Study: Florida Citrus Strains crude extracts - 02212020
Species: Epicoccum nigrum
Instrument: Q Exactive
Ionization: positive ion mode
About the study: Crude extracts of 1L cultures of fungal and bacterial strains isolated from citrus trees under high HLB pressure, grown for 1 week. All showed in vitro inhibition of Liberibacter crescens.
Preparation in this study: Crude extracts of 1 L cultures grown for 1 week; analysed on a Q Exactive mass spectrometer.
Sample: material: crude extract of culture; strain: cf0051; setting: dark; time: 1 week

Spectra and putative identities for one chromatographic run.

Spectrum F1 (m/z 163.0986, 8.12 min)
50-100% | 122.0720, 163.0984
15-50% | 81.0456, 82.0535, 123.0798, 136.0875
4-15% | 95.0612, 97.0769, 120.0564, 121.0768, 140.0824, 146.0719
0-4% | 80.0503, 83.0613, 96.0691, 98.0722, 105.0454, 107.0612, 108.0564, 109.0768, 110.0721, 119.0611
Ion formula C8H11N4+; adduct and structure open. (p = 1.00).
Assigned peaks: 81.0456: C4H5N2+; 95.0612: C5H7N2+; 97.0769: C5H9N2+; 120.0564: C6H6N3+; 121.0768: C7H9N2+; 122.0720: C6H8N3+; 123.0798: C6H9N3+•; 136.0875: C7H10N3+; 146.0719: C8H8N3+; 163.0984: C8H11N4+ (precursor)

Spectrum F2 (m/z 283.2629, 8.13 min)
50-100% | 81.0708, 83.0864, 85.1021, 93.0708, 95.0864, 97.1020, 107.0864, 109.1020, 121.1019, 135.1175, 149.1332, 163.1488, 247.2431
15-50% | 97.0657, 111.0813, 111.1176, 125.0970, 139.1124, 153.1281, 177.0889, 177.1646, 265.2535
Ion formula C18H35O2+; adduct and structure open. (p = 1.00).
Assigned peaks: 81.0708: C6H9+; 83.0864: C6H11+; 85.1021: C6H13+; 93.0708: C7H9+; 95.0864: C7H11+; 97.0657: C6H9O+; 97.1020: C7H13+; 107.0864: C8H11+; 109.1020: C8H13+; 111.0813: C7H11O+; 111.1176: C8H15+; 121.1019: C9H13+; 125.0970: C8H13O+; 135.1175: C10H15+; 139.1124: C9H15O+; 149.1332: C11H17+; 153.1281: C10H17O+; 247.2431: C18H31+; 265.2535: C18H33O+

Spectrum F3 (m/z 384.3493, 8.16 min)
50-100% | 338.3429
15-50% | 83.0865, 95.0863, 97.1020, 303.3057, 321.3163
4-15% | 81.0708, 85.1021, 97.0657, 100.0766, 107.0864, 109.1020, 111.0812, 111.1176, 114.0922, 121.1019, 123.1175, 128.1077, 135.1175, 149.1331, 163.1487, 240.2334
C23H46NO3+; most likely C23H45NO3 as [M+H]+. No structure assigned. (p = 0.98).
Assigned peaks: 81.0708: C6H9+; 83.0865: C6H11+; 85.1021: C6H13+; 95.0863: C7H11+; 97.0657: C6H9O+; 97.1020: C7H13+; 100.0766: C5H10NO+; 107.0864: C8H11+; 109.1020: C8H13+; 111.0812: C7H11O+; 111.1176: C8H15+; 114.0922: C6H12NO+; 121.1019: C9H13+; 123.1175: C9H15+; 128.1077: C7H14NO+; 135.1175: C10H15+; 149.1331: C11H17+; 163.1487: C12H19+; 240.2334: C15H30NO+; 303.3057: C22H39+; 321.3163: C22H41O+; 338.3429: C22H44NO+
Ranked candidates for C23H45NO3 [M+H]+: 23-amino-23-oxotricosanoic acid, NC(=O)CCCCCCCCCCCCCCCCCCCCCC(=O)O (0.14); something else (0.86)

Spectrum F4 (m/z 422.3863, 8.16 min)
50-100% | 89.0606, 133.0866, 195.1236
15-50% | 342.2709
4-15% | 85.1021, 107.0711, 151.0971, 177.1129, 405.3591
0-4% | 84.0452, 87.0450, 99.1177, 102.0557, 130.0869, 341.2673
C23H52NO5+; most likely C23H48O5 as [M+NH4]+. No structure assigned. (p = 0.91).
Assigned peaks: 85.1021: C6H13+; 107.0711: C4H11O3+; 151.0971: C6H15O4+; 195.1236: C8H19O5+; 405.3591: C23H49O5+
Ranked candidates for C23H48O5 [M+NH4]+: 2-[2-[2-(2-pentadecoxyethoxy)ethoxy]ethoxy]ethanol, CCCCCCCCCCCCCCCOCCOCCOCCOCCO (0.48); something else (0.52)

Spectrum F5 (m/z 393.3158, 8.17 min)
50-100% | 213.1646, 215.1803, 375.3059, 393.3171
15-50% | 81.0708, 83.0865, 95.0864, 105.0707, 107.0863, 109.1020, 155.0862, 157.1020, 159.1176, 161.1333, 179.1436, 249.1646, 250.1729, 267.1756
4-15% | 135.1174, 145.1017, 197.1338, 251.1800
Best ion formula, uncertain: C28H41O+. (p = 0.70).
Assigned peaks: 81.0708: C6H9+; 83.0865: C6H11+; 95.0864: C7H11+; 105.0707: C8H9+; 107.0863: C8H11+; 109.1020: C8H13+; 135.1174: C10H15+; 145.1017: C11H13+; 155.0862: C12H11+; 157.1020: C12H13+; 159.1176: C12H15+; 161.1333: C12H17+; 179.1436: C12H19O+; 197.1338: C15H17+; 213.1646: C16H21+; 215.1803: C16H23+; 249.1646: C19H21+; 250.1729: C19H22+•; 251.1800: C19H23+; 267.1756: C19H23O+; 375.3059: C28H39+; 393.3171: C28H41O+ (precursor)

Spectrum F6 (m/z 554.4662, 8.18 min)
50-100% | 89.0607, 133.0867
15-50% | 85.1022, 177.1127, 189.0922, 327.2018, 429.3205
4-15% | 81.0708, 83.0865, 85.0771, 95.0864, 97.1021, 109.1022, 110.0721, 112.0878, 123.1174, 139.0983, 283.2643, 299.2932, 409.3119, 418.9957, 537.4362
C29H64NO8+; most likely C29H60O8 as [M+NH4]+. No structure assigned. Likely class: Organooxygen compounds. (p = 0.92).
Assigned peaks: 81.0708: C6H9+; 83.0865: C6H11+; 85.1022: C6H13+; 95.0864: C7H11+; 97.1021: C7H13+; 109.1022: C8H13+; 123.1174: C9H15+; 189.0922: C12H13O2+; 283.2643: C18H35O2+
Ranked candidates for C29H60O8 [M+NH4]+: CCCCCCCCCCCCCCCOCCOCCOCCOCCOCCOCCOCCO (0.42); something else (0.58)

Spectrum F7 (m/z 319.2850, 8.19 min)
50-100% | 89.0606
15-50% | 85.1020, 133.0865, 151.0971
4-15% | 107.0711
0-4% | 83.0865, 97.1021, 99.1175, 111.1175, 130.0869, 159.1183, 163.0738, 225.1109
Ion formula C18H39O4+; adduct and structure open. Likely class: Organooxygen compounds. (p = 0.99).
Assigned peaks: 85.1020: C6H13+; 107.0711: C4H11O3+; 151.0971: C6H15O4+

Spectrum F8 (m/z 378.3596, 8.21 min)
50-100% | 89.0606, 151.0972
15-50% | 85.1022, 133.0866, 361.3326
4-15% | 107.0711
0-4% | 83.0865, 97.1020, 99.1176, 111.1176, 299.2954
C21H48NO4+; most likely C21H44O4 as [M+NH4]+. No structure assigned. Likely class: Organooxygen compounds. (p = 0.99).
Assigned peaks: 85.1022: C6H13+; 107.0711: C4H11O3+; 151.0972: C6H15O4+; 361.3326: C21H45O4+
Ranked candidates for C21H44O4 [M+NH4]+: 2-[2-(2-pentadecoxyethoxy)ethoxy]ethanol, CCCCCCCCCCCCCCCOCCOCCOCCO (0.51); something else (0.49)

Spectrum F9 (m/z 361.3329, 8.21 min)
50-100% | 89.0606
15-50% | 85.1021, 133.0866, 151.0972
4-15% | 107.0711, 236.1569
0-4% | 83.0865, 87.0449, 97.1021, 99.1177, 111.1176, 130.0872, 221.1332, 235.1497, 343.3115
Ion formula C21H45O4+; adduct and structure open. Likely class: Organooxygen compounds. (p = 1.00) Possibly an in-source product of F8.
Assigned peaks: 85.1021: C6H13+; 107.0711: C4H11O3+; 151.0972: C6H15O4+

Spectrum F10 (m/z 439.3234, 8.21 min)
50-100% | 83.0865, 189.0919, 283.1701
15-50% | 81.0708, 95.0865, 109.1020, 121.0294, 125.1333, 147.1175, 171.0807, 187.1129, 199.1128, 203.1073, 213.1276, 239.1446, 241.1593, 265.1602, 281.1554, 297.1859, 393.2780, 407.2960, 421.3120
Formula only (level 4): ion C29H43O3+; adduct uncertain.
Assigned peaks: 81.0708: C6H9+; 83.0865: C6H11+; 95.0865: C7H11+; 109.1020: C8H13+; 121.0294: C7H5O2+; 125.1333: C9H17+; 147.1175: C11H15+; 171.0807: C12H11O+; 187.1129: C13H15O+; 189.0919: C12H13O2+; 199.1128: C14H15O+; 203.1073: C13H15O2+; 213.1276: C15H17O+; 239.1446: C17H19O+; 241.1593: C17H21O+; 265.1602: C19H21O+; 281.1554: C19H21O2+; 283.1701: C19H23O2+; 297.1859: C20H25O2+; 407.2960: C28H39O2+; 421.3120: C29H41O2+

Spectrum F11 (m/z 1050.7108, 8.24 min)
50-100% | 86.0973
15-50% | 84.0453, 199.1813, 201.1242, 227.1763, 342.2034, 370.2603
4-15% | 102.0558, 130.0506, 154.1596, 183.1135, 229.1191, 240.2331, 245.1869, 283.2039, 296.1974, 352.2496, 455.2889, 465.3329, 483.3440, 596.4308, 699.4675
C54H96N7O13+; most likely C54H95N7O13 as [M+H]+. No structure assigned. Likely class: Peptidomimetics. (p = 0.98).
Assigned peaks: 84.0453: C4H6NO+; 86.0973: C5H12N+; 102.0558: C4H8NO2+; 130.0506: C5H8NO3+; 154.1596: C10H20N+; 183.1135: C9H15N2O2+; 199.1813: C11H23N2O+; 201.1242: C9H17N2O3+; 227.1763: C12H23N2O2+; 229.1191: C10H17N2O4+; 240.2331: C15H30NO+; 245.1869: C12H25N2O3+; 283.2039: C15H27N2O3+; 342.2034: C16H28N3O5+; 352.2496: C20H34NO4+; 370.2603: C20H36NO5+
Ranked candidates for C54H95N7O13 [M+H]+: CC(C)CCCCCCCCCC1CC(=O)NC(CCC(=O)O)C(=O)NC(CC(C)C)C(=O)NC(CC(C)C)C(=O)NC(CC(C)C)C(=O)NC(CC(=O)O)C(=O)NC(CC(C)C)C(=O)NC(CC(C)C)C(=O)O1 (in silico) (0.19); [Ile4,7]Surfactin, CCCCCCCCCCCCC1CC(=O)NC(CCC(=O)O)C(=O)NC(CC(C)C)C(=O)NC(CC(C)C)C(=O)NC(C(C)CC)C(=O)NC(CC(=O)O)C(=O)NC(CC(C)C)C(=O)NC(C(C)CC)C(=O)O1 (0.03); something else (0.78)

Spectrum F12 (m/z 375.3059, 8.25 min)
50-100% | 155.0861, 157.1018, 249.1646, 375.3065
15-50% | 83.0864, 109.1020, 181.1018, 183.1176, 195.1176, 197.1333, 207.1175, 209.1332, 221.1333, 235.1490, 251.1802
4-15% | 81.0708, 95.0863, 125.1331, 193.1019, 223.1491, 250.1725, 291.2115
Ion formula C28H39+; adduct and structure open. (p = 0.95).
Assigned peaks: 81.0708: C6H9+; 83.0864: C6H11+; 95.0863: C7H11+; 109.1020: C8H13+; 125.1331: C9H17+; 155.0861: C12H11+; 157.1018: C12H13+; 181.1018: C14H13+; 183.1176: C14H15+; 193.1019: C15H13+; 195.1176: C15H15+; 197.1333: C15H17+; 207.1175: C16H15+; 209.1332: C16H17+; 221.1333: C17H17+; 223.1491: C17H19+; 235.1490: C18H19+; 249.1646: C19H21+; 250.1725: C19H22+•; 251.1802: C19H23+; 291.2115: C22H27+; 375.3065: C28H39+ (precursor)

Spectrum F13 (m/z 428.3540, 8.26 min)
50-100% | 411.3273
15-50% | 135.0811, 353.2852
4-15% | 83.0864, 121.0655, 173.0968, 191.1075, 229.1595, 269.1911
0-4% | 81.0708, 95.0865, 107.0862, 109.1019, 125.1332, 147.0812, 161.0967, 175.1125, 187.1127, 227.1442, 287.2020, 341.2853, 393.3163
Ion formula C28H46NO2+; adduct and structure open. (p = 1.00).
Assigned peaks: 83.0864: C6H11+; 121.0655: C8H9O+; 135.0811: C9H11O+; 173.0968: C12H13O+; 191.1075: C12H15O2+; 229.1595: C16H21O+; 269.1911: C19H25O+; 353.2852: C25H37O+; 411.3273: C28H43O2+

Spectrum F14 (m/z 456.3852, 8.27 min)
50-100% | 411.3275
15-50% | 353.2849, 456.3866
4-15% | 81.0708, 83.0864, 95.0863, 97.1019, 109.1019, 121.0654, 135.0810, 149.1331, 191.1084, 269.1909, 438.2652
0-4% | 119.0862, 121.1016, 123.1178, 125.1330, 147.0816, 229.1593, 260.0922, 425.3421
Best ion formula, uncertain: C30H50NO2+. (p = 0.68).
Assigned peaks: 81.0708: C6H9+; 83.0864: C6H11+; 95.0863: C7H11+; 97.1019: C7H13+; 109.1019: C8H13+; 121.0654: C8H9O+; 135.0810: C9H11O+; 149.1331: C11H17+; 191.1084: C12H15O2+; 269.1909: C19H25O+; 353.2849: C25H37O+; 411.3275: C28H43O2+; 456.3866: C30H50NO2+ (precursor)

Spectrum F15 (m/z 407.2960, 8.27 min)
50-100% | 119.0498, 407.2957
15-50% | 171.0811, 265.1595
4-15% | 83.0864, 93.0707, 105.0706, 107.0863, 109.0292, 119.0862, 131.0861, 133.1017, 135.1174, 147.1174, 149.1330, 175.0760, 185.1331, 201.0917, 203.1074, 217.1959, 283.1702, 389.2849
Best ion formula, uncertain: C28H39O2+. (p = 0.63).
Assigned peaks: 83.0864: C6H11+; 93.0707: C7H9+; 105.0706: C8H9+; 107.0863: C8H11+; 109.0292: C6H5O2+; 119.0498: C8H7O+; 119.0862: C9H11+; 131.0861: C10H11+; 133.1017: C10H13+; 135.1174: C10H15+; 147.1174: C11H15+; 149.1330: C11H17+; 171.0811: C12H11O+; 175.0760: C11H11O2+; 185.1331: C14H17+; 201.0917: C13H13O2+; 203.1074: C13H15O2+; 217.1959: C16H25+; 265.1595: C19H21O+; 283.1702: C19H23O2+; 389.2849: C28H37O+; 407.2957: C28H39O2+ (precursor)

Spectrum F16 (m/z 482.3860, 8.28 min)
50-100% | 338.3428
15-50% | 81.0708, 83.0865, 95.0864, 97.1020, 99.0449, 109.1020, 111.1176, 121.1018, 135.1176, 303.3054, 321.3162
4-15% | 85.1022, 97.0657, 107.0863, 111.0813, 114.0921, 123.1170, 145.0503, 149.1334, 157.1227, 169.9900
Precursor ion composition C28H52NO5+; no structure assigned.
Assigned peaks: 81.0708: C6H9+; 83.0865: C6H11+; 85.1022: C6H13+; 95.0864: C7H11+; 97.0657: C6H9O+; 97.1020: C7H13+; 99.0449: C5H7O2+; 107.0863: C8H11+; 109.1020: C8H13+; 111.0813: C7H11O+; 111.1176: C8H15+; 114.0921: C6H12NO+; 121.1018: C9H13+; 123.1170: C9H15+; 135.1176: C10H15+; 145.0503: C6H9O4+; 149.1334: C11H17+; 157.1227: C9H17O2+; 303.3054: C22H39+; 321.3162: C22H41O+; 338.3428: C22H44NO+

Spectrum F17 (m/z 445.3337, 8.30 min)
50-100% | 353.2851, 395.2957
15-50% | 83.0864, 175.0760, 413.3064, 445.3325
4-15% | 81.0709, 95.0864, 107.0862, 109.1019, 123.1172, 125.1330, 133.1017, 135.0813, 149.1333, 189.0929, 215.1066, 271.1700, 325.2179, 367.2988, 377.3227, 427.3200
Ion formula C28H45O4+; adduct and structure open. (p = 0.99).
Assigned peaks: 81.0709: C6H9+; 83.0864: C6H11+; 95.0864: C7H11+; 107.0862: C8H11+; 109.1019: C8H13+; 123.1172: C9H15+; 125.1330: C9H17+; 133.1017: C10H13+; 135.0813: C9H11O+; 149.1333: C11H17+; 175.0760: C11H11O2+; 189.0929: C12H13O2+; 271.1700: C18H23O2+; 353.2851: C25H37O+; 395.2957: C27H39O2+; 413.3064: C27H41O3+; 445.3325: C28H45O4+ (precursor)

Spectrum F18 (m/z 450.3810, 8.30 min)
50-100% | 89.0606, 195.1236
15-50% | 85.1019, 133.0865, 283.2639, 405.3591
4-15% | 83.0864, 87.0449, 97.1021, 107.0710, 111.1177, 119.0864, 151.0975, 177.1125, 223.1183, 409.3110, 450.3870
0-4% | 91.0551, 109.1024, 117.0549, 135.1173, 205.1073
C24H52NO6+; most likely C24H48O6 as [M+NH4]+. No structure assigned. (p = 0.92).
Assigned peaks: 83.0864: C6H11+; 85.1019: C6H13+; 87.0449: C4H7O2+; 97.1021: C7H13+; 107.0710: C4H11O3+; 111.1177: C8H15+; 119.0864: C9H11+; 151.0975: C6H15O4+; 195.1236: C8H19O5+; 223.1183: C9H19O6+; 405.3591: C23H49O5+

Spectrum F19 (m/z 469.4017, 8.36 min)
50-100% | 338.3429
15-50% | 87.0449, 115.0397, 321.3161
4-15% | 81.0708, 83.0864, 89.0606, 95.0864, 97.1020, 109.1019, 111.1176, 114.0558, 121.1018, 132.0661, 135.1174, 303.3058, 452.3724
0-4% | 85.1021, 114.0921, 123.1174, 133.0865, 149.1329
Ion formula C27H53N2O4+; adduct and structure open. (p = 0.94).
Assigned peaks: 81.0708: C6H9+; 83.0864: C6H11+; 87.0449: C4H7O2+; 95.0864: C7H11+; 97.1020: C7H13+; 109.1019: C8H13+; 111.1176: C8H15+; 114.0558: C5H8NO2+; 115.0397: C5H7O3+; 121.1018: C9H13+; 132.0661: C5H10NO3+; 135.1174: C10H15+; 303.3058: C22H39+; 321.3161: C22H41O+; 338.3429: C22H44NO+

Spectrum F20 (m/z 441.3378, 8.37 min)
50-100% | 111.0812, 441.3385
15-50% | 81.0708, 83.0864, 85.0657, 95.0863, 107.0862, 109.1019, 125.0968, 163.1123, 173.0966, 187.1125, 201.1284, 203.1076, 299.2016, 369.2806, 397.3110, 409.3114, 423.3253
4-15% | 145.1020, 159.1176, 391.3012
Ion formula C29H45O3+; adduct and structure open. (p = 0.98).
Assigned peaks: 81.0708: C6H9+; 83.0864: C6H11+; 85.0657: C5H9O+; 95.0863: C7H11+; 107.0862: C8H11+; 109.1019: C8H13+; 111.0812: C7H11O+; 125.0968: C8H13O+; 145.1020: C11H13+; 159.1176: C12H15+; 163.1123: C11H15O+; 173.0966: C12H13O+; 187.1125: C13H15O+; 201.1284: C14H17O+; 203.1076: C13H15O2+; 299.2016: C20H27O2+; 369.2806: C25H37O2+; 391.3012: C28H39O+; 397.3110: C27H41O2+; 409.3114: C28H41O2+; 441.3385: C29H45O3+ (precursor)
Ranked candidates for C29H44O3 [M+H]+: Antcamphorol J, C=C(CCC(C)C1CCC2C3=C(C(=O)CC21C)C1(C)CCC(=O)C(C)C1CC3O)C(C)C (0.15); something else (0.85)

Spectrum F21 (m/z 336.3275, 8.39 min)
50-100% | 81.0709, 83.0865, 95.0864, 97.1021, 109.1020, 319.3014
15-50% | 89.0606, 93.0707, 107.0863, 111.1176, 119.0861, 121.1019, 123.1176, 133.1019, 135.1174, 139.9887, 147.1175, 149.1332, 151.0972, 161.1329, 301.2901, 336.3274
C22H42NO+; most likely C22H41NO as [M+H]+. No structure assigned. (p = 0.95).
Assigned peaks: 81.0709: C6H9+; 83.0865: C6H11+; 93.0707: C7H9+; 95.0864: C7H11+; 97.1021: C7H13+; 107.0863: C8H11+; 109.1020: C8H13+; 111.1176: C8H15+; 119.0861: C9H11+; 121.1019: C9H13+; 123.1176: C9H15+; 133.1019: C10H13+; 135.1174: C10H15+; 147.1175: C11H15+; 149.1332: C11H17+; 161.1329: C12H17+; 301.2901: C22H37+; 319.3014: C22H39O+; 336.3274: C22H42NO+ (precursor)

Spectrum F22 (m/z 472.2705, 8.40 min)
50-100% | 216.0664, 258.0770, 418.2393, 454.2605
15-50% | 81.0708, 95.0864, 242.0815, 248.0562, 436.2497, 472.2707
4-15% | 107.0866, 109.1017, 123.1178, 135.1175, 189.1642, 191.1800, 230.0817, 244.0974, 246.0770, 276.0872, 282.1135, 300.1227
Ion formula C27H38NO6+; adduct and structure open. (p = 1.00).
Assigned peaks: 81.0708: C6H9+; 95.0864: C7H11+; 107.0866: C8H11+; 109.1017: C8H13+; 123.1178: C9H15+; 135.1175: C10H15+; 189.1642: C14H21+; 191.1800: C14H23+; 216.0664: C12H10NO3+; 230.0817: C13H12NO3+; 244.0974: C14H14NO3+; 246.0770: C13H12NO4+; 248.0562: C12H10NO5+; 258.0770: C14H12NO4+; 276.0872: C14H14NO5+; 282.1135: C17H16NO3+; 418.2393: C27H32NO3+; 436.2497: C27H34NO4+; 454.2605: C27H36NO5+; 472.2707: C27H38NO6+ (precursor)

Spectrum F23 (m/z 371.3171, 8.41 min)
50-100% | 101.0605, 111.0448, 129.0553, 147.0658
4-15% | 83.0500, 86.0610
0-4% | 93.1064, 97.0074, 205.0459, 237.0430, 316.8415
[M+H]+ of C22H42O4. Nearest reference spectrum Di(2-ethylhexyl) adipate, CCCCC(CC)COC(=O)CCCCC(=O)OCC(CC)CCCC; the fit is partial, so an isomer is as likely. (Lipids and lipid-like molecules > Fatty Acyls).
Assigned peaks: 83.0500: C5H7O+; 101.0605: C5H9O2+; 111.0448: C6H7O2+; 129.0553: C6H9O3+; 147.0658: C6H11O4+

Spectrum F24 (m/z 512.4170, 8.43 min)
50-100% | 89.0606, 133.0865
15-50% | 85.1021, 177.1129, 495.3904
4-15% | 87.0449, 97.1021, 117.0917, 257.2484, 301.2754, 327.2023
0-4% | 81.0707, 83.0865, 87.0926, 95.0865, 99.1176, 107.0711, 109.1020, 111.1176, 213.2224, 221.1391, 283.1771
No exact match. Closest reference: Polidocanol, CCCCCCCCCCCCOCCOCCOCCOCCOCCOCCOCCOCCOCCO ([M+NH4]+ 600.4681), shifted by -88.0524 (-C4H8O2). Ion C26H58NO8+, neutral C26H54O8. Treat the relationship as a lead only.
Assigned peaks: 83.0865: C6H11+; 85.1021: C6H13+; 87.0449: C4H7O2+; 89.0606: C4H9O2+; 97.1021: C7H13+; 99.1176: C7H15+; 107.0711: C4H11O3+; 111.1176: C8H15+; 117.0917: C6H13O2+; 133.0865: C6H13O3+; 177.1129: C8H17O4+; 213.2224: C14H29O+; 221.1391: C10H21O5+; 257.2484: C16H33O2+; 283.1771: C12H27O7+; 327.2023: C14H31O8+; 495.3904: C26H55O8+

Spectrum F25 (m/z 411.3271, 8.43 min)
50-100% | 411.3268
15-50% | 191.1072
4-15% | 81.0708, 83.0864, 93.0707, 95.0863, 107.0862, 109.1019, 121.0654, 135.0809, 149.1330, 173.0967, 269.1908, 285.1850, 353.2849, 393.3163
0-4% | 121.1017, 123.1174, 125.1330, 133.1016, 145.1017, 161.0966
Ion formula C28H43O2+; adduct and structure open. (p = 1.00).
Assigned peaks: 81.0708: C6H9+; 83.0864: C6H11+; 93.0707: C7H9+; 95.0863: C7H11+; 107.0862: C8H11+; 109.1019: C8H13+; 121.0654: C8H9O+; 121.1017: C9H13+; 123.1174: C9H15+; 125.1330: C9H17+; 133.1016: C10H13+; 135.0809: C9H11O+; 145.1017: C11H13+; 149.1330: C11H17+; 161.0966: C11H13O+; 173.0967: C12H13O+; 191.1072: C12H15O2+; 269.1908: C19H25O+; 353.2849: C25H37O+; 393.3163: C28H41O+; 411.3268: C28H43O2+ (precursor)
